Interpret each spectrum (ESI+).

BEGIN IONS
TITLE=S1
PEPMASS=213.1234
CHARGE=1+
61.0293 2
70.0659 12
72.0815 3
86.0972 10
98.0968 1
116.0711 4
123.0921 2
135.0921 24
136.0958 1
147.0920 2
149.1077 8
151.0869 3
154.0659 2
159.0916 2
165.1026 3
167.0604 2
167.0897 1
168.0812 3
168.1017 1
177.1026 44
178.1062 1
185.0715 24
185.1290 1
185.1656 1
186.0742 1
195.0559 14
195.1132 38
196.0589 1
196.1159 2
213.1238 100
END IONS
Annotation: Ion formula C10H17N2O3+; adduct and structure open. Class: Diazines. May be an in-source fragment. Confidence 1.00. tR 443 s.
Assigned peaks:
- 61.0293 = C2H5O2+
- 70.0659 = C4H8N+
- 72.0815 = C4H10N+
- 86.0972 = C5H12N+
- 116.0711 = C5H10NO2+ loss of C5H7NO
- 123.0921 = C7H11N2+ loss of C3H6O3
- 135.0921 = C8H11N2+ loss of C2H6O3
- 147.0920 = C9H11N2+ loss of CH6O3
- 149.1077 = C9H13N2+ loss of CH2O2 + H2O
- 151.0869 = C8H11N2O+ loss of C2H6O2
- 165.1026 = C9H13N2O+ loss of CH4O2
- 177.1026 = C10H13N2O+ loss of 2 H2O
- 195.1132 = C10H15N2O2+ loss of H2O
- 213.1238 = precursor

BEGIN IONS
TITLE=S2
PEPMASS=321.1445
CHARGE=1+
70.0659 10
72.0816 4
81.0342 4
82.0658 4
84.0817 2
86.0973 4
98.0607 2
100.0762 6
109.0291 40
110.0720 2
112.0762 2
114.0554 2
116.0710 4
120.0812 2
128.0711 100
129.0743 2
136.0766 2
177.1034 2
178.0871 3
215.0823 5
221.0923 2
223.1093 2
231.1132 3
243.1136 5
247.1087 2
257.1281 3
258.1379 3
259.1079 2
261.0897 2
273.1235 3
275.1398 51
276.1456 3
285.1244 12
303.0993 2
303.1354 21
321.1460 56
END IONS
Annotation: Ion C16H21N2O5+, likely [M+H]+ of C16H20N2O5; structure open. Confidence 0.85. tR 447 s.
Assigned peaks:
- 70.0659 = C4H8N+
- 72.0816 = C4H10N+
- 81.0342 = C5H5O+
- 86.0973 = C5H12N+
- 100.0762 = C5H10NO+
- 109.0291 = C6H5O2+
- 128.0711 = C6H10NO2+
- 215.0823 = C12H11N2O2+
- 243.1136 = C14H15N2O2+ loss of C2H6O3
- 275.1398 = C15H19N2O3+ loss of CH2O2
- 285.1244 = C16H17N2O3+ loss of 2 H2O
- 303.1354 = C16H19N2O4+ loss of H2O
- 321.1460 = precursor

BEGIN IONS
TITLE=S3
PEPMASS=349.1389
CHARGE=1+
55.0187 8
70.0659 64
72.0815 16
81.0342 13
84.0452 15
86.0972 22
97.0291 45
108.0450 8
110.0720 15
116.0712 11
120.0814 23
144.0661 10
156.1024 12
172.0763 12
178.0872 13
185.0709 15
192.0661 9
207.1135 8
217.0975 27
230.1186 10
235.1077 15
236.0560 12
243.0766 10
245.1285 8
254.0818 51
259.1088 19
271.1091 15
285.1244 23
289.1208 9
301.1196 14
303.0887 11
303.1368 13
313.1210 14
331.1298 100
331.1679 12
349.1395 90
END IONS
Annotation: Ion formula C17H21N2O6+; adduct and structure open. Confidence 0.98. tR 448 s.
Assigned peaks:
- 55.0187 = C3H3O+
- 70.0659 = C4H8N+
- 72.0815 = C4H10N+
- 81.0342 = C5H5O+
- 84.0452 = C4H6NO+
- 86.0972 = C5H12N+
- 97.0291 = C5H5O2+
- 108.0450 = C6H6NO+
- 116.0712 = C5H10NO2+
- 120.0814 = C8H10N+
- 144.0661 = C6H10NO3+
- 156.1024 = C8H14NO2+
- 172.0763 = C11H10NO+
- 178.0872 = C10H12NO2+
- 185.0709 = C11H9N2O+
- 192.0661 = C10H10NO3+
- 207.1135 = C11H15N2O2+
- 217.0975 = C12H13N2O2+
- 230.1186 = C14H16NO2+
- 236.0560 = C11H10NO5+
- 243.0766 = C13H11N2O3+
- 254.0818 = C15H12NO3+ loss of C2H9NO3
- 259.1088 = C14H15N2O3+ loss of C3H6O3
- 271.1091 = C15H15N2O3+ loss of C2H6O3
- 285.1244 = C16H17N2O3+ loss of CH2O2 + H2O
- 301.1196 = C16H17N2O4+ loss of CH4O2
- 303.0887 = C16H15O6+ loss of CH6N2
- 331.1298 = C17H19N2O5+ loss of H2O
- 349.1395 = precursor

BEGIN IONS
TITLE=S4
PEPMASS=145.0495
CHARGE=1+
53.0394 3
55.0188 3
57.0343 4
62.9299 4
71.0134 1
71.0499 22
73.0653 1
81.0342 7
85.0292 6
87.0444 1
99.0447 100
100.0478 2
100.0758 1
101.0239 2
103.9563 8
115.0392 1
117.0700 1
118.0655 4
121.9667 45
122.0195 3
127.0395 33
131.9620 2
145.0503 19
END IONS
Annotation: Ion formula C6H9O4+; adduct and structure open. Confidence 1.00. tR 444 s.
Assigned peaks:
- 71.0499 = C4H7O+ loss of C2H2O3
- 81.0342 = C5H5O+ loss of CH2O2 + H2O
- 85.0292 = C4H5O2+ loss of C2H4O2
- 99.0447 = C5H7O2+ loss of CH2O2
- 127.0395 = C6H7O3+ loss of H2O
- 145.0503 = precursor

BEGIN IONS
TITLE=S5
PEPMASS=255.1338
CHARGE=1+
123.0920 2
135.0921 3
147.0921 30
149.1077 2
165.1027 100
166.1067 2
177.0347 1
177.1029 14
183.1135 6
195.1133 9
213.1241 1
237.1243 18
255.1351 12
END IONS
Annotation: Ion formula C12H19N2O4+; adduct and structure open. Confidence 1.00. tR 443 s.
Assigned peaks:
- 147.0921 = C9H11N2+
- 165.1027 = C9H13N2O+ loss of C3H6O3
- 177.1029 = C10H13N2O+ loss of C2H6O3
- 183.1135 = C9H15N2O2+ loss of C3H4O2
- 195.1133 = C10H15N2O2+ loss of C2H4O2
- 237.1243 = C12H17N2O3+ loss of H2O
- 255.1351 = precursor

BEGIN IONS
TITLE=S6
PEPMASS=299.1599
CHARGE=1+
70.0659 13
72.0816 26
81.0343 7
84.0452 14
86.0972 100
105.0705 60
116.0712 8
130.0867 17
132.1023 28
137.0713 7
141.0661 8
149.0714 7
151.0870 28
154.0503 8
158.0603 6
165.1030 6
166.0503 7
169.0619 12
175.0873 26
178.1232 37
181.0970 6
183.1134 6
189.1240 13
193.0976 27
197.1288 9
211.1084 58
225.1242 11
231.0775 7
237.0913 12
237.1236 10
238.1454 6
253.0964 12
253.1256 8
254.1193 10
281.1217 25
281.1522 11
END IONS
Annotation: Best ion formula, uncertain: C14H23N2O5+. Confidence 0.79. tR 447 s.
Assigned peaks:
- 70.0659 = C4H8N+
- 72.0816 = C4H10N+
- 81.0343 = C5H5O+
- 84.0452 = C4H6NO+
- 86.0972 = C5H12N+
- 105.0705 = C8H9+
- 116.0712 = C5H10NO2+
- 130.0867 = C6H12NO2+
- 132.1023 = C6H14NO2+
- 137.0713 = C7H9N2O+
- 141.0661 = C6H9N2O2+
- 149.0714 = C8H9N2O+
- 151.0870 = C8H11N2O+
- 154.0503 = C7H8NO3+
- 158.0603 = C10H8NO+
- 165.1030 = C9H13N2O+
- 166.0503 = C8H8NO3+
- 169.0619 = C7H9N2O3+
- 178.1232 = C11H16NO+
- 181.0970 = C9H13N2O2+
- 183.1134 = C9H15N2O2+
- 189.1240 = C8H17N2O3+
- 193.0976 = C10H13N2O2+
- 197.1288 = C10H17N2O2+
- 211.1084 = C10H15N2O3+ loss of C4H8O2
- 225.1242 = C11H17N2O3+ loss of C3H6O2
- 237.1236 = C12H17N2O3+ loss of C2H6O2
- 238.1454 = C13H20NO3+ loss of CH3NO2
- 253.0964 = C12H15NO5+•

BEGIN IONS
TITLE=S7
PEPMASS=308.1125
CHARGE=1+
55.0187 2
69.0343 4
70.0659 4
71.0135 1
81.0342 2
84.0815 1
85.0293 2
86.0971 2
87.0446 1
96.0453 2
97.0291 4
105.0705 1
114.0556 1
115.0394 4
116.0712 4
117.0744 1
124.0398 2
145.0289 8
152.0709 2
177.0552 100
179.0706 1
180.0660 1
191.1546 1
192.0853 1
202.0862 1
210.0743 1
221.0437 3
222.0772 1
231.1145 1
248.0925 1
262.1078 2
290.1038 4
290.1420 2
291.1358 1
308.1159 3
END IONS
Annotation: Ion formula C15H18NO6+; adduct and structure open. Confidence 1.00. tR 446 s.
Assigned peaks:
- 69.0343 = C4H5O+
- 70.0659 = C4H8N+
- 116.0712 = C5H10NO2+
- 145.0289 = C9H5O2+
- 177.0552 = C10H9O3+
- 290.1038 = C15H16NO5+ loss of H2O
- 308.1159 = precursor

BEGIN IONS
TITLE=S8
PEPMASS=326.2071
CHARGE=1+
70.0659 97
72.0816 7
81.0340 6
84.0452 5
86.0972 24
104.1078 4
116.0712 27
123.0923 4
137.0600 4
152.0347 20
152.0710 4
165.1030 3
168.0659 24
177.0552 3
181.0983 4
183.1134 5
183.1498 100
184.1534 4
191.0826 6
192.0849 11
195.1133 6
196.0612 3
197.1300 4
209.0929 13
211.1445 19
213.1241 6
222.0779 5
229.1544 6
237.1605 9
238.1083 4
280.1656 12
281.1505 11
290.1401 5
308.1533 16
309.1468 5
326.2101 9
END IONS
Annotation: Ion C16H28N3O4+, likely [M+H]+ of C16H27N3O4; structure open. Confidence 1.00. tR 449 s.
Possible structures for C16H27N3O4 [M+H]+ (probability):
- Ile-Pro-Pro, CCC(C)C(N)C(=O)N1CCCC1C(=O)N1CCCC1C(=O)O 0.19
- Pro-Ile-Pro, CCC(C)C(NC(=O)C1CCCN1)C(=O)N1CCCC1C(=O)O 0.10
- Leu-Pro-Pro, CC(C)CC(N)C(=O)N1CCCC1C(=O)N1CCCC1C(=O)O 0.08
- Pro-Leu-Pro, CC(C)CC(NC(=O)C1CCCN1)C(=O)N1CCCC1C(=O)O 0.06
- none of these 0.57
Assigned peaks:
- 70.0659 = C4H8N+
- 72.0816 = C4H10N+
- 81.0340 = C5H5O+
- 84.0452 = C4H6NO+
- 86.0972 = C5H12N+
- 104.1078 = C5H14NO+
- 116.0712 = C5H10NO2+
- 137.0600 = C8H9O2+
- 152.0347 = C7H6NO3+
- 168.0659 = C8H10NO3+
- 183.1134 = C9H15N2O2+
- 183.1498 = C10H19N2O+
- 195.1133 = C10H15N2O2+
- 197.1300 = C10H17N2O2+
- 209.0929 = C10H13N2O3+
- 211.1445 = C11H19N2O2+
- 213.1241 = C10H17N2O3+
- 237.1605 = C13H21N2O2+ loss of C3H7NO2
- 281.1505 = C14H21N2O4+ loss of C2H7N
- 326.2101 = precursor

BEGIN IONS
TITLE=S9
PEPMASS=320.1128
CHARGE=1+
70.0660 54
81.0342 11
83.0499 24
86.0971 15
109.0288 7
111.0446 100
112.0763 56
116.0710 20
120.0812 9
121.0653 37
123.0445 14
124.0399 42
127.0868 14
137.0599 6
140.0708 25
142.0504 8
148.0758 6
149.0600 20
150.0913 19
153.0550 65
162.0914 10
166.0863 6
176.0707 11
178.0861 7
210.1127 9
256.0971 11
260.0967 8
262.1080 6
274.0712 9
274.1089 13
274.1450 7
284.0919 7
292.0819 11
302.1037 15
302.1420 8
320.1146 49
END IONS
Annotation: Ion formula C16H18NO6+; adduct and structure open. Confidence 1.00. tR 442 s.
Assigned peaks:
- 70.0660 = C4H8N+
- 81.0342 = C5H5O+
- 83.0499 = C5H7O+
- 86.0971 = C5H12N+
- 109.0288 = C6H5O2+
- 111.0446 = C6H7O2+
- 112.0763 = C6H10NO+
- 116.0710 = C5H10NO2+
- 120.0812 = C8H10N+
- 121.0653 = C8H9O+
- 123.0445 = C7H7O2+
- 124.0399 = C6H6NO2+
- 137.0599 = C8H9O2+
- 140.0708 = C7H10NO2+
- 142.0504 = C6H8NO3+
- 148.0758 = C9H10NO+
- 149.0600 = C9H9O2+
- 150.0913 = C9H12NO+
- 153.0550 = C8H9O3+
- 162.0914 = C10H12NO+
- 166.0863 = C9H12NO2+
- 176.0707 = C10H10NO2+
- 178.0861 = C10H12NO2+
- 256.0971 = C15H14NO3+ loss of CH2O2 + H2O
- 262.1080 = C14H16NO4+ loss of C2H2O2
- 274.0712 = C14H12NO5+ loss of C2H6O
- 274.1089 = C15H16NO4+ loss of CH2O2
- 292.0819 = C14H14NO6+ loss of C2H4
- 302.1037 = C16H16NO5+ loss of H2O
- 320.1146 = precursor

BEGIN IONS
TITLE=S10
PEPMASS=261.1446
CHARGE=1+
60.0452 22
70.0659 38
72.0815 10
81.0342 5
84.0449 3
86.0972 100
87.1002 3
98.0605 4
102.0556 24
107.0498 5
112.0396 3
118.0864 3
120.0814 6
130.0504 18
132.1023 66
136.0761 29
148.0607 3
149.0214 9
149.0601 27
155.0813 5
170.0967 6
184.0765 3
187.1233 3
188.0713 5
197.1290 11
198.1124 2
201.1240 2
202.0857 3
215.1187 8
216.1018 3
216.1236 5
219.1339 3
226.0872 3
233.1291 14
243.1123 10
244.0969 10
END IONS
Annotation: Ion C11H21N2O5+, likely [M+H]+ of C11H20N2O5; structure open. Class: Carboxylic acids and derivatives. Confidence 0.97. tR 443 s.
Assigned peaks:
- 60.0452 = C2H6NO+
- 70.0659 = C4H8N+
- 72.0815 = C4H10N+
- 81.0342 = C5H5O+
- 86.0972 = C5H12N+
- 102.0556 = C4H8NO2+
- 107.0498 = C7H7O+
- 120.0814 = C8H10N+
- 130.0504 = C5H8NO3+
- 132.1023 = C6H14NO2+
- 136.0761 = C8H10NO+
- 149.0601 = C9H9O2+
- 155.0813 = C7H11N2O2+
- 197.1290 = C10H17N2O2+ loss of CH2O2 + H2O
- 216.1236 = C10H18NO4+ loss of CH3NO

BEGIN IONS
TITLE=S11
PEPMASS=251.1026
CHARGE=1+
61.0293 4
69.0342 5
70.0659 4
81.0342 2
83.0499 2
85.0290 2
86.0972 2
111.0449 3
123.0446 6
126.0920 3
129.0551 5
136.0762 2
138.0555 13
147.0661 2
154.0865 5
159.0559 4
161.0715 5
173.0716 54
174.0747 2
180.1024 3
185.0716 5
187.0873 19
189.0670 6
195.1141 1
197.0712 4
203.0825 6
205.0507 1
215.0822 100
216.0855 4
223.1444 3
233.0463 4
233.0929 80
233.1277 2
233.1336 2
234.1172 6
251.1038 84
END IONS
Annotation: Ion formula C12H15N2O4+; adduct and structure open. Confidence 1.00. tR 448 s.
Assigned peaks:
- 69.0342 = C4H5O+
- 70.0659 = C4H8N+
- 123.0446 = C7H7O2+
- 129.0551 = C6H9O3+
- 138.0555 = C7H8NO2+
- 154.0865 = C8H12NO2+ loss of C4H3NO2
- 161.0715 = C9H9N2O+ loss of C3H6O3
- 173.0716 = C10H9N2O+ loss of C2H6O3
- 185.0716 = C11H9N2O+ loss of CH6O3
- 187.0873 = C11H11N2O+ loss of CH2O2 + H2O
- 189.0670 = C10H9N2O2+ loss of C2H6O2
- 203.0825 = C11H11N2O2+ loss of CH4O2
- 215.0822 = C12H11N2O2+ loss of 2 H2O
- 233.0929 = C12H13N2O3+ loss of H2O
- 251.1038 = precursor

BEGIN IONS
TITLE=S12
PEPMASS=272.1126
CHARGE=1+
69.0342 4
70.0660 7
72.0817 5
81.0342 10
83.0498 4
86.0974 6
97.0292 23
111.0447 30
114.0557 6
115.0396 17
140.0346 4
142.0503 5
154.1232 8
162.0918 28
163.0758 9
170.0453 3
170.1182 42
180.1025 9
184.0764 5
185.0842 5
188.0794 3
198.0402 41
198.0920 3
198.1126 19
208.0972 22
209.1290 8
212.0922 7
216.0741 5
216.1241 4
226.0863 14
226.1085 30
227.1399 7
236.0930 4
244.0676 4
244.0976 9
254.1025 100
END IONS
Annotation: Ion C12H18NO6+, likely [M+H]+ of C12H17NO6; structure open. Confidence 0.94. tR 450 s.
Assigned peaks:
- 69.0342 = C4H5O+
- 70.0660 = C4H8N+
- 72.0817 = C4H10N+
- 81.0342 = C5H5O+
- 86.0974 = C5H12N+
- 97.0292 = C5H5O2+
- 111.0447 = C6H7O2+
- 114.0557 = C5H8NO2+
- 115.0396 = C5H7O3+
- 140.0346 = C6H6NO3+
- 142.0503 = C6H8NO3+
- 154.1232 = C9H16NO+
- 162.0918 = C10H12NO+
- 163.0758 = C10H11O2+
- 170.1182 = C9H16NO2+
- 180.1025 = C10H14NO2+ loss of C2H4O4
- 198.0402 = C8H8NO5+ loss of C4H10O
- 198.1126 = C10H16NO3+ loss of C2H2O3
- 208.0972 = C11H14NO3+ loss of CH2O2 + H2O
- 212.0922 = C10H14NO4+ loss of C2H4O2
- 226.1085 = C11H16NO4+ loss of CH2O2
- 254.1025 = C12H16NO5+ loss of H2O

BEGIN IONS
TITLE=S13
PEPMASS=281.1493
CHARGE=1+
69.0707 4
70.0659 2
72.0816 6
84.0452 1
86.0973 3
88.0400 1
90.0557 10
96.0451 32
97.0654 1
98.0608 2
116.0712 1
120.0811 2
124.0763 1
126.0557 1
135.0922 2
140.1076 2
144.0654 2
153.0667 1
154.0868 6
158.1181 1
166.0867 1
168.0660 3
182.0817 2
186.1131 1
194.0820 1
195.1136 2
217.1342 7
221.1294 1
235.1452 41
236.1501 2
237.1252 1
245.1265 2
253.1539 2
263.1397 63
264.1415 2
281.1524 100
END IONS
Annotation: Ion formula C14H21N2O4+; adduct and structure open. Confidence 0.97. tR 450 s.
Assigned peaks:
- 69.0707 = C5H9+
- 72.0816 = C4H10N+
- 86.0973 = C5H12N+
- 90.0557 = C3H8NO2+
- 96.0451 = C5H6NO+
- 154.0868 = C8H12NO2+
- 168.0660 = C8H10NO3+
- 217.1342 = C13H17N2O+ loss of CH2O2 + H2O
- 235.1452 = C13H19N2O2+ loss of CH2O2
- 263.1397 = C14H19N2O3+ loss of H2O
- 281.1524 = precursor

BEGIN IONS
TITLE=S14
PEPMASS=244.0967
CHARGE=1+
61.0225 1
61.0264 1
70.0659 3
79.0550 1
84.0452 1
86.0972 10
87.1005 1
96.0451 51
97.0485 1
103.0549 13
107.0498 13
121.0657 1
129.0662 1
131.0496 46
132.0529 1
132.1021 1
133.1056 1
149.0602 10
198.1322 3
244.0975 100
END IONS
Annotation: Ion formula C14H14NO3+; adduct and structure open. Confidence 0.94. tR 449 s.
Assigned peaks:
- 70.0659 = C4H8N+
- 96.0451 = C5H6NO+
- 103.0549 = C8H7+
- 107.0498 = C7H7O+
- 131.0496 = C9H7O+
- 149.0602 = C9H9O2+ loss of C5H5NO
- 244.0975 = precursor

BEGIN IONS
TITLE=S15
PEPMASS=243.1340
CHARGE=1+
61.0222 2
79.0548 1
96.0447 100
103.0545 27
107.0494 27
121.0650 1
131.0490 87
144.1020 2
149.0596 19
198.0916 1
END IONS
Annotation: Ion formula C11H19N2O4+; adduct and structure open. Another ion of the same compound would help confirm this. Confidence 0.95. tR 445 s.
Assigned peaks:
- 96.0447 = C5H6NO+
- 103.0545 = C8H7+
- 107.0494 = C7H7O+
- 131.0490 = C9H7O+
- 149.0596 = C9H9O2+ loss of C2H10N2O2

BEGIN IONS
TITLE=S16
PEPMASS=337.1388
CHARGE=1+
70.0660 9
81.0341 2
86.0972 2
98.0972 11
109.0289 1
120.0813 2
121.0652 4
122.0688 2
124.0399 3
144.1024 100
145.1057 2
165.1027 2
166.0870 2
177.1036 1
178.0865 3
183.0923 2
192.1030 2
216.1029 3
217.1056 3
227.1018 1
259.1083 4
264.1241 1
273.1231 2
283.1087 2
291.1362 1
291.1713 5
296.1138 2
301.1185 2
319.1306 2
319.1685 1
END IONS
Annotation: Ion C16H21N2O6+, likely [M+H]+ of C16H20N2O6; structure open. Confidence 0.80. tR 448 s.
Assigned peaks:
- 70.0660 = C4H8N+
- 98.0972 = C6H12N+
- 144.1024 = C7H14NO2+
- 259.1083 = C14H15N2O3+ loss of C2H6O3

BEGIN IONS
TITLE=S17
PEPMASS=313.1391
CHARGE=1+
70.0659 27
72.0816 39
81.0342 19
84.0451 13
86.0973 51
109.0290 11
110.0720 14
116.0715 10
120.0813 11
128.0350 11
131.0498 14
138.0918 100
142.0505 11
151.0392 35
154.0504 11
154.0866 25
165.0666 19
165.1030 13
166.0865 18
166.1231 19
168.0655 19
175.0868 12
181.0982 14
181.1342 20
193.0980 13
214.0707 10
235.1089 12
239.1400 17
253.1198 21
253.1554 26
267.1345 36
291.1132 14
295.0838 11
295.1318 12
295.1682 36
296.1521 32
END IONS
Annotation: Ion formula C14H21N2O6+; adduct and structure open. Confidence 0.97. tR 452 s.
Assigned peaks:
- 70.0659 = C4H8N+
- 72.0816 = C4H10N+
- 81.0342 = C5H5O+
- 84.0451 = C4H6NO+
- 86.0973 = C5H12N+
- 109.0290 = C6H5O2+
- 116.0715 = C5H10NO2+
- 120.0813 = C8H10N+
- 128.0350 = C5H6NO3+
- 131.0498 = C9H7O+
- 138.0918 = C8H12NO+
- 142.0505 = C6H8NO3+
- 151.0392 = C8H7O3+
- 154.0504 = C7H8NO3+
- 154.0866 = C8H12NO2+
- 165.0666 = C8H9N2O2+
- 165.1030 = C9H13N2O+
- 166.0865 = C9H12NO2+
- 166.1231 = C10H16NO+
- 168.0655 = C8H10NO3+
- 175.0868 = C10H11N2O+
- 181.0982 = C9H13N2O2+
- 181.1342 = C10H17N2O+
- 193.0980 = C10H13N2O2+
- 235.1089 = C12H15N2O3+ loss of C2H6O3
- 239.1400 = C12H19N2O3+ loss of C2H2O3
- 253.1198 = C12H17N2O4+ loss of C2H4O2
- 267.1345 = C13H19N2O4+ loss of CH2O2

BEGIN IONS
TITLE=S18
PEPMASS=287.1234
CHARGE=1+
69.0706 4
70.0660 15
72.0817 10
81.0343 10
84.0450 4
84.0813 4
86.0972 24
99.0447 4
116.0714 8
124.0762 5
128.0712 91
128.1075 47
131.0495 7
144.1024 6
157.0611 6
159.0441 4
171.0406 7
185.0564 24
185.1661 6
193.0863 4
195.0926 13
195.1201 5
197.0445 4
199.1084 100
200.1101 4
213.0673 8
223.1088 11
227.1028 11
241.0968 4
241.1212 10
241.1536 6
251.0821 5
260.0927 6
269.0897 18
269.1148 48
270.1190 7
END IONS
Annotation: Ion C12H19N2O6+, likely [M+H]+ of C12H18N2O6; structure open. Confidence 0.89. tR 443 s.
Assigned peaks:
- 69.0706 = C5H9+
- 70.0660 = C4H8N+
- 72.0817 = C4H10N+
- 81.0343 = C5H5O+
- 84.0450 = C4H6NO+
- 84.0813 = C5H10N+
- 86.0972 = C5H12N+
- 99.0447 = C5H7O2+
- 116.0714 = C5H10NO2+
- 124.0762 = C7H10NO+
- 128.0712 = C6H10NO2+
- 128.1075 = C7H14NO+
- 131.0495 = C9H7O+
- 144.1024 = C7H14NO2+
- 157.0611 = C6H9N2O3+
- 171.0406 = C6H7N2O4+
- 185.0564 = C7H9N2O4+
- 193.0863 = C11H13O3+ loss of CH6N2O3
- 197.0445 = C9H9O5+ loss of C3H10N2O
- 199.1084 = C9H15N2O3+ loss of C3H4O3
- 223.1088 = C11H15N2O3+ loss of CH2O2 + H2O
- 227.1028 = C10H15N2O4+ loss of C2H4O2
- 269.0897 = C12H15NO6+•
- 269.1148 = C12H17N2O5+ loss of H2O

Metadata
Source given for the study: cereal vinegar sediment (food)
Mass spectrometer: Q Exactive HF-X
Study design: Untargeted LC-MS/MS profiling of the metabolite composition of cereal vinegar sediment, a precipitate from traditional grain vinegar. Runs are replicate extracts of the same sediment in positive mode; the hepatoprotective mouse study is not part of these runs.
Run details: material: cereal vinegar sediment; extract: 80% methanol; method: positive mode, HSS T3, Q Exactive HF-X
Data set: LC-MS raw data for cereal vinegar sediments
Keywords: cereal vinegar sediment, LC-MS
